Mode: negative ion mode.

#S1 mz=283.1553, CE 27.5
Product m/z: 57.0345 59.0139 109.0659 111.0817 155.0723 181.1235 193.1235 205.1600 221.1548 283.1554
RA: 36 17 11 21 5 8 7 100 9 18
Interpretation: Ion C15H23O5-, likely [M-H]- of C15H24O5; structure open.
Peak formulas, by exact mass: 283.1554 = C15H23O5- (precursor); 221.1548 = C14H21O2-; 205.1600 = C14H21O-; 193.1235 = C12H17O2-; 181.1235 = C11H17O2-; 155.0723 = C8H11O3-; 111.0817 = C7H11O-; 109.0659 = C7H9O-; 59.0139 = C2H3O2-; 57.0345 = C3H5O-

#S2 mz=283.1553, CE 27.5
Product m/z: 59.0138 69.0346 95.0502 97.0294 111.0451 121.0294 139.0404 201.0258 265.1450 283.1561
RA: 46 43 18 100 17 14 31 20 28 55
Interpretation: Ion formula C15H23O5-; adduct and structure open.
Peak formulas, by exact mass: 283.1561 = C15H23O5- (precursor); 265.1450 = C15H21O4-; 139.0404 = C7H7O3-; 121.0294 = C7H5O2-; 111.0451 = C6H7O2-; 97.0294 = C5H5O2-; 95.0502 = C6H7O-; 69.0346 = C4H5O-; 59.0138 = C2H3O2-

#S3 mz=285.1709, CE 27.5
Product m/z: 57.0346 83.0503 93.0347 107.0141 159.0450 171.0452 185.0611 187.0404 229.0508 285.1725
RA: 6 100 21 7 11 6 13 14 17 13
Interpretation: Ion formula C15H25O5-; adduct and structure open.
Peak formulas, by exact mass: 285.1725 = C15H25O5- (precursor); 93.0347 = C6H5O-; 83.0503 = C5H7O-; 57.0346 = C3H5O-

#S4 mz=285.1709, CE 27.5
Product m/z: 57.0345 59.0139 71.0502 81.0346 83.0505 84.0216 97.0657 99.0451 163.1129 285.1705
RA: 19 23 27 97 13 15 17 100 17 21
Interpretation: Ion formula C15H25O5-; adduct and structure open.
Peak formulas, by exact mass: 285.1705 = C15H25O5- (precursor); 163.1129 = C11H15O-; 99.0451 = C5H7O2-; 97.0657 = C6H9O-; 83.0505 = C5H7O-; 81.0346 = C5H5O-; 71.0502 = C4H7O-; 59.0139 = C2H3O2-; 57.0345 = C3H5O-

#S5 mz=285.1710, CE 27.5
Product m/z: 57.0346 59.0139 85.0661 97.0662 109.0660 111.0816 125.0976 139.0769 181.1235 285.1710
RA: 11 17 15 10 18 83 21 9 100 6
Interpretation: Ion formula C15H25O5-; adduct and structure open.
Peak formulas, by exact mass: 285.1710 = C15H25O5- (precursor); 181.1235 = C11H17O2-; 139.0769 = C8H11O2-; 125.0976 = C8H13O-; 111.0816 = C7H11O-; 109.0660 = C7H9O-; 97.0662 = C6H9O-; 85.0661 = C5H9O-; 59.0139 = C2H3O2-; 57.0346 = C3H5O-

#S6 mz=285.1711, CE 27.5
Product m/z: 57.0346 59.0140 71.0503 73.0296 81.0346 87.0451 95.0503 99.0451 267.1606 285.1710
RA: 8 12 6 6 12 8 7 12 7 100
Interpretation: Ion formula C15H25O5-; adduct and structure open.
Peak formulas, by exact mass: 285.1710 = C15H25O5- (precursor); 267.1606 = C15H23O4-; 99.0451 = C5H7O2-; 95.0503 = C6H7O-; 87.0451 = C4H7O2-; 81.0346 = C5H5O-; 73.0296 = C3H5O2-; 71.0503 = C4H7O-; 59.0140 = C2H3O2-; 57.0346 = C3H5O-

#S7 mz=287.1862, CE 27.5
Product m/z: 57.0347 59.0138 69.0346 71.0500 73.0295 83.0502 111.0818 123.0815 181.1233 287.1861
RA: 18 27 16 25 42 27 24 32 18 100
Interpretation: Ion C15H27O5-, likely [M-H]- of C15H28O5; structure open.
Peak formulas, by exact mass: 287.1861 = C15H27O5- (precursor); 181.1233 = C11H17O2-; 123.0815 = C8H11O-; 111.0818 = C7H11O-; 83.0502 = C5H7O-; 73.0295 = C3H5O2-; 71.0500 = C4H7O-; 69.0346 = C4H5O-; 59.0138 = C2H3O2-; 57.0347 = C3H5O-

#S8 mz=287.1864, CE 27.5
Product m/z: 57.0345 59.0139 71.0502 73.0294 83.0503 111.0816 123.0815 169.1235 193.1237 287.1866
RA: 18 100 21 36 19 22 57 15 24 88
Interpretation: Ion C15H27O5-, likely [M-H]- of C15H28O5; structure open.
Peak formulas, by exact mass: 287.1866 = C15H27O5- (precursor); 193.1237 = C12H17O2-; 169.1235 = C10H17O2-; 123.0815 = C8H11O-; 111.0816 = C7H11O-; 83.0503 = C5H7O-; 73.0294 = C3H5O2-; 71.0502 = C4H7O-; 59.0139 = C2H3O2-; 57.0345 = C3H5O-

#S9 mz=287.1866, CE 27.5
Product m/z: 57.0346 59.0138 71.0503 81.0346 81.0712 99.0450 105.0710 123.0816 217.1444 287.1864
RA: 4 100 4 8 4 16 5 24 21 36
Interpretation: Ion C15H27O5-, likely [M-H]- of C15H28O5; structure open.
Peak formulas, by exact mass: 287.1864 = C15H27O5- (precursor); 217.1444 = C11H21O4-; 123.0816 = C8H11O-; 105.0710 = C8H9-; 99.0450 = C5H7O2-; 81.0712 = C6H9-; 81.0346 = C5H5O-; 71.0503 = C4H7O-; 59.0138 = C2H3O2-

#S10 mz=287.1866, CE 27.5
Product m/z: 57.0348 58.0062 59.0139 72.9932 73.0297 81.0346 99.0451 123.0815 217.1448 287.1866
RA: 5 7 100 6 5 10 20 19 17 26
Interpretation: Ion C15H27O5-, likely [M-H]- of C15H28O5; structure open.
Peak formulas, by exact mass: 287.1866 = C15H27O5- (precursor); 217.1448 = C11H21O4-; 123.0815 = C8H11O-; 99.0451 = C5H7O2-; 81.0346 = C5H5O-; 73.0297 = C3H5O2-; 72.9932 = C2HO3-; 59.0139 = C2H3O2-; 57.0348 = C3H5O-

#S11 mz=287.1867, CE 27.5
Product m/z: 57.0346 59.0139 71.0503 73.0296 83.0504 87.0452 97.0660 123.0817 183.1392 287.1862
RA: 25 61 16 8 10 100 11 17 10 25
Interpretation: Ion formula C15H27O5-; adduct and structure open.
Peak formulas, by exact mass: 287.1862 = C15H27O5- (precursor); 183.1392 = C11H19O2-; 123.0817 = C8H11O-; 97.0660 = C6H9O-; 87.0452 = C4H7O2-; 83.0504 = C5H7O-; 73.0296 = C3H5O2-; 71.0503 = C4H7O-; 59.0139 = C2H3O2-; 57.0346 = C3H5O-

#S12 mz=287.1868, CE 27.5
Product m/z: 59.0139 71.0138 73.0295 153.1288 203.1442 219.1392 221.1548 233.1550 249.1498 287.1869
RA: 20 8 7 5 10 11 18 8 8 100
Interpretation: Ion C15H27O5-, likely [M-H]- of C15H28O5; structure open. Class: Prenol lipids.
Peak formulas, by exact mass: 287.1869 = C15H27O5- (precursor); 233.1550 = C15H21O2-; 221.1548 = C14H21O2-; 219.1392 = C14H19O2-; 203.1442 = C14H19O-; 153.1288 = C10H17O-; 73.0295 = C3H5O2-; 71.0138 = C3H3O2-; 59.0139 = C2H3O2-

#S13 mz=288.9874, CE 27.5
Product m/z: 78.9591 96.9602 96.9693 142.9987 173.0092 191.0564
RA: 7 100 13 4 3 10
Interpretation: Unknown.

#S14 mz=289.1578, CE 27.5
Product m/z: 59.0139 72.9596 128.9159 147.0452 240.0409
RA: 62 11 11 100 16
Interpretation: No annotation.

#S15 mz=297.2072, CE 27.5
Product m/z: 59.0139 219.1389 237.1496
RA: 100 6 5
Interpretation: Ion C17H29O4-, likely [M-H]- of C17H30O4; structure open.
Peak formulas, by exact mass: 237.1496 = C14H21O3-; 219.1389 = C14H19O2-; 59.0139 = C2H3O2-

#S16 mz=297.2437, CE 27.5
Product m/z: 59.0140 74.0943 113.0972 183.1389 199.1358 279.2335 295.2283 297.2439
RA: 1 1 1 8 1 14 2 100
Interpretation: Ion formula C18H33O3-; adduct and structure open.
Peak formulas, by exact mass: 297.2439 = C18H33O3- (precursor); 279.2335 = C18H31O2-; 183.1389 = C11H19O2-; 113.0972 = C7H13O-; 59.0140 = C2H3O2-

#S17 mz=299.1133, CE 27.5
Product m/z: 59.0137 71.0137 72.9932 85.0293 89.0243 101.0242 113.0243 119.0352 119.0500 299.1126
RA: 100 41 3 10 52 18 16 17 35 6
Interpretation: [M-H]-, C14H20O7, OCC1OC(OCCc2ccc(O)cc2)C(O)C(O)C1O, Salidroside [level 2] A positional isomer or stereoisomer could give the same spectrum.
Peak formulas, by exact mass: 299.1126 = C14H19O7- (precursor); 119.0500 = C8H7O-; 119.0352 = C4H7O4-; 113.0243 = C5H5O3-; 101.0242 = C4H5O3-; 89.0243 = C3H5O3-; 85.0293 = C4H5O2-; 72.9932 = C2HO3-; 71.0137 = C3H3O2-; 59.0137 = C2H3O2-

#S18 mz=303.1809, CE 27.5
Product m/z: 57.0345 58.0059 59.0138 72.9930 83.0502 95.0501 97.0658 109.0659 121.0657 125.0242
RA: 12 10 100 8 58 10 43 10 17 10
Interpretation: Ion formula C15H27O6-; adduct and structure open.
Peak formulas, by exact mass: 125.0242 = C6H5O3-; 121.0657 = C8H9O-; 109.0659 = C7H9O-; 97.0658 = C6H9O-; 95.0501 = C6H7O-; 83.0502 = C5H7O-; 72.9930 = C2HO3-; 59.0138 = C2H3O2-; 57.0345 = C3H5O-

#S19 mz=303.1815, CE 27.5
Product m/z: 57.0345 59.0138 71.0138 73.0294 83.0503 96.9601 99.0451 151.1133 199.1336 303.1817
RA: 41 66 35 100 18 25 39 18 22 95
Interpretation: Ion C15H27O6-, likely [M-H]- of C15H28O6; structure open.
Ranked candidates for C15H28O6 [M-H]-: CC1CC2(CC(C)C(C(O)CCO)O2)OC1C(O)CCO: 0.08; C=C(CCC(O)C1(C)CCC(C(C)(O)CO)O1)C(O)CO (in silico): 0.04; not listed: 0.88
Peak formulas, by exact mass: 303.1817 = C15H27O6- (precursor); 199.1336 = C11H19O3-; 151.1133 = C10H15O-; 99.0451 = C5H7O2-; 83.0503 = C5H7O-; 73.0294 = C3H5O2-; 71.0138 = C3H3O2-; 59.0138 = C2H3O2-; 57.0345 = C3H5O-

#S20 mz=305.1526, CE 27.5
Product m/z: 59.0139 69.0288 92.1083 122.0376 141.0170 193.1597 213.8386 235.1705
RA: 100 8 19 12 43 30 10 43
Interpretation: No confident match or formula.

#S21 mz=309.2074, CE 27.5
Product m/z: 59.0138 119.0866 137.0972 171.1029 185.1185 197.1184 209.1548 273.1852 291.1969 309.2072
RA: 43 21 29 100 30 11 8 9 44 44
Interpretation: Ion formula C18H29O4-; adduct and structure open.
Peak formulas, by exact mass: 309.2072 = C18H29O4- (precursor); 291.1969 = C18H27O3-; 209.1548 = C13H21O2-; 197.1184 = C11H17O3-; 185.1185 = C10H17O3-; 171.1029 = C9H15O3-; 137.0972 = C9H13O-; 119.0866 = C9H11-; 59.0138 = C2H3O2-

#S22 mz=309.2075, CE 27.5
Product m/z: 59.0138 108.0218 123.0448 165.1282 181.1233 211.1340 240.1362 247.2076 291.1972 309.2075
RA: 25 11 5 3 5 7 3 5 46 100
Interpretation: Ion formula C18H29O4-; adduct and structure open.
Peak formulas, by exact mass: 309.2075 = C18H29O4- (precursor); 291.1972 = C18H27O3-; 247.2076 = C17H27O-; 211.1340 = C12H19O3-; 181.1233 = C11H17O2-; 165.1282 = C11H17O-; 123.0448 = C7H7O2-; 108.0218 = C6H4O2-•; 59.0138 = C2H3O2-

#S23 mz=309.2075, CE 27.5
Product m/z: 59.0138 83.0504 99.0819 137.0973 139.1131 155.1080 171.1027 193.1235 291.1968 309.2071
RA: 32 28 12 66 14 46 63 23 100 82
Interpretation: Ion formula C18H29O4-; adduct and structure open.
Peak formulas, by exact mass: 309.2071 = C18H29O4- (precursor); 291.1968 = C18H27O3-; 193.1235 = C12H17O2-; 171.1027 = C9H15O3-; 155.1080 = C9H15O2-; 139.1131 = C9H15O-; 137.0973 = C9H13O-; 99.0819 = C6H11O-; 83.0504 = C5H7O-; 59.0138 = C2H3O2-

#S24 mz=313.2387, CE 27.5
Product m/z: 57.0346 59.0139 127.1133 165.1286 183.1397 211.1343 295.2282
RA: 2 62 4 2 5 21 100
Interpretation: Ion formula C18H33O4-; adduct and structure open.
Peak formulas, by exact mass: 295.2282 = C18H31O3-; 211.1343 = C12H19O3-; 183.1397 = C11H19O2-; 59.0139 = C2H3O2-

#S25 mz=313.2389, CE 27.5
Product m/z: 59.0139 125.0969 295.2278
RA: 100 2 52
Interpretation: Ion formula C18H33O4-; adduct and structure open.
Peak formulas, by exact mass: 295.2278 = C18H31O3-; 59.0139 = C2H3O2-

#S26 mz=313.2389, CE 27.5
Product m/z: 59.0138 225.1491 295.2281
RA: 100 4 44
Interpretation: Ion C18H33O4-, likely [M-H]- of C18H34O4; structure open.
Ranked candidates for C18H34O4 [M-H]-: Penicitide A, CC(O)CCC(C)CC(C)CCCCC1CC(O)CC(=O)O1: 0.10; not listed: 0.90
Peak formulas, by exact mass: 295.2281 = C18H31O3-; 225.1491 = C13H21O3-; 59.0138 = C2H3O2-

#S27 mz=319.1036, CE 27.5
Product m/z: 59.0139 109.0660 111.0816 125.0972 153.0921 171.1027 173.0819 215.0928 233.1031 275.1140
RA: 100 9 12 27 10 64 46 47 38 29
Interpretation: Ion C13H19O9-, likely [M-H]- of C13H20O9; structure open.
Peak formulas, by exact mass: 275.1140 = C12H19O7-; 233.1031 = C10H17O6-; 215.0928 = C10H15O5-; 173.0819 = C8H13O4-; 171.1027 = C9H15O3-; 153.0921 = C9H13O2-; 125.0972 = C8H13O-; 111.0816 = C7H11O-; 109.0660 = C7H9O-; 59.0139 = C2H3O2-

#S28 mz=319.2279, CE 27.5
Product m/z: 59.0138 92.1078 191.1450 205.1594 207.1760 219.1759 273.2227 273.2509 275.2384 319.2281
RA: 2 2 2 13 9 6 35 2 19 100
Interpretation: Ion formula C20H31O3-; adduct and structure open.
Peak formulas, by exact mass: 319.2281 = C20H31O3- (precursor); 275.2384 = C19H31O-; 273.2227 = C19H29O-; 219.1759 = C15H23O-; 207.1760 = C14H23O-; 205.1594 = C14H21O-; 191.1450 = C13H19O-; 59.0138 = C2H3O2-

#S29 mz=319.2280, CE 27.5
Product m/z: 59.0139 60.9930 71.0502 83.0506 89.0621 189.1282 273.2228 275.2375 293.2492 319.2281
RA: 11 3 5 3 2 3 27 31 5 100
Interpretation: Ion formula C20H31O3-; adduct and structure open.
Peak formulas, by exact mass: 319.2281 = C20H31O3- (precursor); 275.2375 = C19H31O-; 273.2228 = C19H29O-; 189.1282 = C13H17O-; 83.0506 = C5H7O-; 71.0502 = C4H7O-; 60.9930 = CHO3-; 59.0139 = C2H3O2-

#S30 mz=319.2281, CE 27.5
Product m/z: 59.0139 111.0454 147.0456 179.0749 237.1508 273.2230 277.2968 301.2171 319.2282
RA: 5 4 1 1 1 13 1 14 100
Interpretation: Ion formula C20H31O3-; adduct and structure open.
Peak formulas, by exact mass: 319.2282 = C20H31O3- (precursor); 301.2171 = C20H29O2-; 273.2230 = C19H29O-; 237.1508 = C14H21O3-; 147.0456 = C9H7O2-; 111.0454 = C6H7O2-; 59.0139 = C2H3O2-

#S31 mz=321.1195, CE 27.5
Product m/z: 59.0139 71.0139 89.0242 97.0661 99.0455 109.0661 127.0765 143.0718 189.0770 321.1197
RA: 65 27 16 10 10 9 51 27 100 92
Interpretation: Ion formula C13H21O9-; adduct and structure open.
Peak formulas, by exact mass: 321.1197 = C13H21O9- (precursor); 189.0770 = C8H13O5-; 143.0718 = C7H11O3-; 127.0765 = C7H11O2-; 109.0661 = C7H9O-; 99.0455 = C5H7O2-; 97.0661 = C6H9O-; 89.0242 = C3H5O3-; 71.0139 = C3H3O2-; 59.0139 = C2H3O2-

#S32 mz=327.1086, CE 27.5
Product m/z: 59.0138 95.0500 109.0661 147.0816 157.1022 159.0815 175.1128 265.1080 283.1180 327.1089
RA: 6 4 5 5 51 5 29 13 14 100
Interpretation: Ion C15H19O8-, likely [M-H]- of C15H20O8; structure open.
Ranked candidates for C15H20O8 [M-H]-: Anisatin, CC1CC(O)C2(O)C13CC(OC(=O)C3O)C(C)(O)C21COC1=O: 0.44; CC1CC(O)C2(O)C13CC(OC(=O)C3O)C1(O)C(=O)OCC12C: 0.08; CC1CC(O)C2(O)C3(C(=O)O)CC4(O)C(=O)OC(CC142)C3(C)O: 0.04; not listed: 0.44
Peak formulas, by exact mass: 327.1089 = C15H19O8- (precursor); 265.1080 = C14H17O5-; 175.1128 = C12H15O-; 159.0815 = C11H11O-; 157.1022 = C12H13-; 147.0816 = C10H11O-; 109.0661 = C7H9O-; 95.0500 = C6H7O-; 59.0138 = C2H3O2-

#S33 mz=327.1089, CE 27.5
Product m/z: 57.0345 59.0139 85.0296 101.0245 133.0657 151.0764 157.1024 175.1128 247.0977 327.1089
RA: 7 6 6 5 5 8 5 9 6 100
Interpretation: Ion C15H19O8-, likely [M-H]- of C15H20O8; structure open.
Peak formulas, by exact mass: 327.1089 = C15H19O8- (precursor); 247.0977 = C14H15O4-; 175.1128 = C12H15O-; 157.1024 = C12H13-; 151.0764 = C9H11O2-; 133.0657 = C9H9O-; 101.0245 = C4H5O3-; 85.0296 = C4H5O2-; 59.0139 = C2H3O2-; 57.0345 = C3H5O-

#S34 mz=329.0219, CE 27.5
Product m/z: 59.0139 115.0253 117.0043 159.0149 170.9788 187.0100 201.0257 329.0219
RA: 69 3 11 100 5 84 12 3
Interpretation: Not annotated.

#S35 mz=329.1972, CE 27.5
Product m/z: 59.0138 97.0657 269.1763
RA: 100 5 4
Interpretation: Ion formula C17H29O6-; adduct and structure open.
Peak formulas, by exact mass: 97.0657 = C6H9O-; 59.0138 = C2H3O2-

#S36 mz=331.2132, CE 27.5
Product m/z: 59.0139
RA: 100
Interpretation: Ion formula C17H31O6-; adduct and structure open.
Peak formulas, by exact mass: 59.0139 = C2H3O2-

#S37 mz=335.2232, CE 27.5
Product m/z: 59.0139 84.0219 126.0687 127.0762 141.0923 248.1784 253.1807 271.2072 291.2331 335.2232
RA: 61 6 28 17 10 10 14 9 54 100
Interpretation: Ion C20H31O4-, likely [M-H]- of C20H32O4; structure open.
Peak formulas, by exact mass: 335.2232 = C20H31O4- (precursor); 291.2331 = C19H31O2-; 271.2072 = C19H27O-; 253.1807 = C15H25O3-; 248.1784 = C16H24O2-•; 141.0923 = C8H13O2-; 127.0762 = C7H11O2-; 59.0139 = C2H3O2-

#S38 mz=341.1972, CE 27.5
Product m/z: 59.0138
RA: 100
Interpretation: Ion formula C18H29O6-; adduct and structure open.
Peak formulas, by exact mass: 59.0138 = C2H3O2-

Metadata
Species named by the depositors: Illicium henryi
Mass spectrometer: Q Exactive
Study: Reference metabolome of Illicium henryi, several tissues, redundant spectra removed
